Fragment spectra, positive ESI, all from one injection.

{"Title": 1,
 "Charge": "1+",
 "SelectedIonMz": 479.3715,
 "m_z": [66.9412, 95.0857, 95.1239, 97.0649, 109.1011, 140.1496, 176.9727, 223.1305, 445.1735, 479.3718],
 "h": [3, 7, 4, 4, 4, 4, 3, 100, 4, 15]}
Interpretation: Unassigned. It comes off at 520 s.

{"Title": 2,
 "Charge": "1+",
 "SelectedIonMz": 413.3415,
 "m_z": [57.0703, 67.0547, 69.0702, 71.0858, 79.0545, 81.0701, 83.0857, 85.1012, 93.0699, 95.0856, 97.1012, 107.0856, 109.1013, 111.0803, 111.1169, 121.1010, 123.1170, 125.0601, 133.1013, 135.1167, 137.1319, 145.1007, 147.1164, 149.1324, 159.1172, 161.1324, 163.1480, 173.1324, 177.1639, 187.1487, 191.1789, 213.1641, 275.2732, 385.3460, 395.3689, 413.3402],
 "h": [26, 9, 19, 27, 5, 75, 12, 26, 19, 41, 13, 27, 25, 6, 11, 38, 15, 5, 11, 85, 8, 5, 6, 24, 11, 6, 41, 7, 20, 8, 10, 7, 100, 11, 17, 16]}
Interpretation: Ion formula C28H45O2+; adduct and structure open. It comes off at 520 s.
Peak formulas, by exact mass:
57.0703: C4H9+
67.0547: C5H7+
69.0702: C5H9+
71.0858: C5H11+
79.0545: C6H7+
81.0701: C6H9+
83.0857: C6H11+
85.1012: C6H13+
93.0699: C7H9+
95.0856: C7H11+
97.1012: C7H13+
107.0856: C8H11+
109.1013: C8H13+
111.0803: C7H11O+
111.1169: C8H15+
123.1170: C9H15+
125.0601: C7H9O2+
135.1167: C10H15+
137.1319: C10H17+
149.1324: C11H17+
159.1172: C12H15+
161.1324: C12H17+
163.1480: C12H19+
173.1324: C13H17+
177.1639: C13H21+
187.1487: C14H19+
191.1789: C14H23+
213.1641: C16H21+
275.2732: C20H35+ (C8H10O2 lost)
385.3460: C27H45O+ (CO lost)
413.3402: C28H45O2+ (precursor)

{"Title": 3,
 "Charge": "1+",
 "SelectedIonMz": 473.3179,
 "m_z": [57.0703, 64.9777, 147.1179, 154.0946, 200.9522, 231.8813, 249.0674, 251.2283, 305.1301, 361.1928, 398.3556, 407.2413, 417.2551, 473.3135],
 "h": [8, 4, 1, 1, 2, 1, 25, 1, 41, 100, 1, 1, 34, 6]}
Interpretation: Likely formula C29H45O3P ([M+H]+, ion C29H46O3P+). Likely class: Benzene and substituted derivatives. It comes off at 545 s.
Possible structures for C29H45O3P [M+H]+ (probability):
0.25 CC(C)(C)c1ccc(OP(C)(=O)Oc2ccc(C(C)(C)C)cc2C(C)(C)C)c(C(C)(C)C)c1
0.14 bis(2,4-ditert-butylphenyl) methyl phosphite, COP(Oc1ccc(C(C)(C)C)cc1C(C)(C)C)Oc1ccc(C(C)(C)C)cc1C(C)(C)C
0.11 Cc1cc(C(C)(C)C)c(OP(O)Oc2ccc(C(C)(C)C)cc2C(C)(C)C)c(C(C)(C)C)c1
0.50 not listed
Peak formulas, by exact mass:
57.0703: C4H9+
249.0674: C13H14O3P+
305.1301: C17H22O3P+ (C12H24 lost)
361.1928: C21H30O3P+ (C8H16 lost)
417.2551: C25H38O3P+ (C4H8 lost)
473.3135: C29H46O3P+ (precursor)

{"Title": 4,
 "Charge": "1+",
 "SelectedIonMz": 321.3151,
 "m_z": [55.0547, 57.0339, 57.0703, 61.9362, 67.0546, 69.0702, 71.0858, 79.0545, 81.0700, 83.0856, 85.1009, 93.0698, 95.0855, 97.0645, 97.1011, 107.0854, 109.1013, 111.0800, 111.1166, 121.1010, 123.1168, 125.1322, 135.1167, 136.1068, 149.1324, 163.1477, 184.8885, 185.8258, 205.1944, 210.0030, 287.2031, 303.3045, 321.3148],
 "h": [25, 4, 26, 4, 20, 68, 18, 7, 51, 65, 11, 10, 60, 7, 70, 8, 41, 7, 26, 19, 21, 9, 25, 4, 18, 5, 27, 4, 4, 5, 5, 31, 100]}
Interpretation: Ion formula C22H41O+; adduct and structure open. Likely class: Fatty Acyls. It comes off at 548 s.
Peak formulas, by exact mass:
55.0547: C4H7+
57.0339: C3H5O+
57.0703: C4H9+
67.0546: C5H7+
69.0702: C5H9+
71.0858: C5H11+
79.0545: C6H7+
81.0700: C6H9+
83.0856: C6H11+
85.1009: C6H13+
93.0698: C7H9+
95.0855: C7H11+
97.0645: C6H9O+
97.1011: C7H13+
107.0854: C8H11+
109.1013: C8H13+
111.0800: C7H11O+
111.1166: C8H15+
123.1168: C9H15+ (C13H26O lost)
125.1322: C9H17+ (C13H24O lost)
135.1167: C10H15+ (C12H26O lost)
149.1324: C11H17+ (C11H24O lost)
163.1477: C12H19+ (C10H22O lost)
205.1944: C15H25+ (C7H16O lost)
303.3045: C22H39+ (H2O lost)
321.3148: C22H41O+ (precursor)

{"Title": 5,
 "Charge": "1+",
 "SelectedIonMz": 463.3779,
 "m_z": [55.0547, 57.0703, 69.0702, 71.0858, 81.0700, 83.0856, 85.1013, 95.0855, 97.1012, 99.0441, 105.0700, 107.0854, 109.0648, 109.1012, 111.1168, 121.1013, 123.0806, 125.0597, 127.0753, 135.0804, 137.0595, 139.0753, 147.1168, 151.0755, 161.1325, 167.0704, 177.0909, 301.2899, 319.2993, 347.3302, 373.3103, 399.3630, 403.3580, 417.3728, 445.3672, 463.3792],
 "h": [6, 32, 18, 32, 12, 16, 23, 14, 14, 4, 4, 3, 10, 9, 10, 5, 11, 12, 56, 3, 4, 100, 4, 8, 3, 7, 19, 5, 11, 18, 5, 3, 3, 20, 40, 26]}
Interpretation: Ion formula C29H51O4+; adduct and structure open. It comes off at 553 s.
Peak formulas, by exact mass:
55.0547: C4H7+
57.0703: C4H9+
69.0702: C5H9+
71.0858: C5H11+
81.0700: C6H9+
83.0856: C6H11+
85.1013: C6H13+
95.0855: C7H11+
97.1012: C7H13+
109.0648: C7H9O+
109.1012: C8H13+
111.1168: C8H15+
123.0806: C8H11O+
125.0597: C7H9O2+
127.0753: C7H11O2+
137.0595: C8H9O2+
139.0753: C8H11O2+
151.0755: C9H11O2+
167.0704: C9H11O3+
177.0909: C11H13O2+
301.2899: C22H37+ (C7H14O4 lost)
319.2993: C22H39O+ (C7H12O3 lost)
347.3302: C24H43O+ (C5H8O3 lost)
373.3103: C25H41O2+ (C4H10O2 lost)
417.3728: C28H49O2+ (CH2O2 lost)
445.3672: C29H49O3+ (H2O lost)
463.3792: C29H51O4+ (precursor)

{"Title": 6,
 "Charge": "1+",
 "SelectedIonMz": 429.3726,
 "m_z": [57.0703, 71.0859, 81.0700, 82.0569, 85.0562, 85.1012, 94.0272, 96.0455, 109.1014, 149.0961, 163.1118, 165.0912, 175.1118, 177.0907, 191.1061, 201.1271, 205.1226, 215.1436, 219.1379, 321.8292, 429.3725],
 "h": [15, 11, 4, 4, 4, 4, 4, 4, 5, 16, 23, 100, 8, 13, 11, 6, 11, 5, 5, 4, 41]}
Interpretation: Ion formula C29H49O2+; adduct and structure open. Likely class: Prenol lipids. It comes off at 582 s.
Peak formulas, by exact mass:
57.0703: C4H9+
71.0859: C5H11+
81.0700: C6H9+
85.1012: C6H13+
109.1014: C8H13+
149.0961: C10H13O+
163.1118: C11H15O+
165.0912: C10H13O2+
175.1118: C12H15O+
177.0907: C11H13O2+
191.1061: C12H15O2+
201.1271: C14H17O+
205.1226: C13H17O2+
215.1436: C15H19O+
219.1379: C14H19O2+
429.3725: C29H49O2+ (precursor)

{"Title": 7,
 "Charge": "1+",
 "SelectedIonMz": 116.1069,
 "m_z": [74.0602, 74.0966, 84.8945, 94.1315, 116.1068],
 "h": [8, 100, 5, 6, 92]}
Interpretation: Ion formula C6H14NO+; adduct and structure open. Likely class: Carboxylic acids and derivatives. It comes off at 613 s.
Peak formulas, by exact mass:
74.0602: C3H8NO+ (C3H6 lost)
74.0966: C4H12N+ (C2H2O lost)
116.1068: C6H14NO+ (precursor)

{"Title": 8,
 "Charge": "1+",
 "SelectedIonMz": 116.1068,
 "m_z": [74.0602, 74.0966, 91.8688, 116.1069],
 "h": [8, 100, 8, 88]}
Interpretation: Ion formula C6H14NO+; adduct and structure open. Likely class: Carboxylic acids and derivatives. It comes off at 637 s.
Peak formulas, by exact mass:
74.0602: C3H8NO+ (C3H6 lost)
74.0966: C4H12N+ (C2H2O lost)
116.1069: C6H14NO+ (precursor)

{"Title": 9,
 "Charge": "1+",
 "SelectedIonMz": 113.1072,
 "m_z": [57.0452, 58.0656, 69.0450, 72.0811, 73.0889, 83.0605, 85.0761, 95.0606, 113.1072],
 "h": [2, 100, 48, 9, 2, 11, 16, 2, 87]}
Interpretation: Likely formula C6H12N2 ([M+H]+, ion C6H13N2+). Likely class: Organonitrogen compounds. It comes off at 707 s.
Possible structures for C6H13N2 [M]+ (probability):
0.15 cyanomethyl-ethyl-dimethylazanium, CC[N+](C)(C)CC#N
0.85 not listed
Peak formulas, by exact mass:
58.0656: C3H8N+ (C3H5N lost)
69.0450: C3H5N2+ (C3H8 lost)
72.0811: C4H10N+ (C2H3N lost)
83.0605: C4H7N2+ (C2H6 lost)
85.0761: C4H9N2+ (C2H4 lost)
113.1072: C6H13N2+ (precursor)

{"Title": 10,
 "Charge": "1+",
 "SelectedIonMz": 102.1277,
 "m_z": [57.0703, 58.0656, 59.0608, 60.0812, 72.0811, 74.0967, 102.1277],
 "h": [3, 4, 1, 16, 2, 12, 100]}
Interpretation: Ion formula C6H16N+; adduct and structure open. Likely class: Organonitrogen compounds. It comes off at 707 s.
Peak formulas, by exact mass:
57.0703: C4H9+ (C2H7N lost)
58.0656: C3H8N+ (C3H8 lost)
60.0812: C3H10N+ (C3H6 lost)
72.0811: C4H10N+ (C2H6 lost)
74.0967: C4H12N+ (C2H4 lost)
102.1277: C6H16N+ (precursor)

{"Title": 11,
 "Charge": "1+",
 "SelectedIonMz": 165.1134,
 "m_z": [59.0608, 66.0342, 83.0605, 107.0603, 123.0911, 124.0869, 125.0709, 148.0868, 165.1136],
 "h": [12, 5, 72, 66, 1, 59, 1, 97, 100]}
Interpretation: Ion formula C8H13N4+; adduct and structure open. It comes off at 708 s.
Peak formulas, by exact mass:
59.0608: C2H7N2+ (C6H6N2 lost)
66.0342: C4H4N+ (C4H9N3 lost)
83.0605: C4H7N2+ (C4H6N2 lost)
107.0603: C6H7N2+ (C2H6N2 lost)
124.0869: C6H10N3+ (C2H3N lost)
148.0868: C8H10N3+ (NH3 lost)
165.1136: C8H13N4+ (precursor)

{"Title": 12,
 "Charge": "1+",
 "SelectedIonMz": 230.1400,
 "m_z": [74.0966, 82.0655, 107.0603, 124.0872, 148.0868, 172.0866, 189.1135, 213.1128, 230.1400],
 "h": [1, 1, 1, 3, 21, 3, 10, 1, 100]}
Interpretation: Ion formula C12H16N5+; adduct and structure open. Likely class: Diazines. It comes off at 708 s.
Peak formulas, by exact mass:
74.0966: C4H12N+ (C8H4N4 lost)
82.0655: C5H8N+ (C7H8N4 lost)
107.0603: C6H7N2+ (C6H9N3 lost)
124.0872: C6H10N3+ (C6H6N2 lost)
148.0868: C8H10N3+ (C4H6N2 lost)
172.0866: C10H10N3+ (C2H6N2 lost)
189.1135: C10H13N4+ (C2H3N lost)
230.1400: C12H16N5+ (precursor)

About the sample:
Source given for the study: environmental samples
Acquired on: Q Exactive
Method: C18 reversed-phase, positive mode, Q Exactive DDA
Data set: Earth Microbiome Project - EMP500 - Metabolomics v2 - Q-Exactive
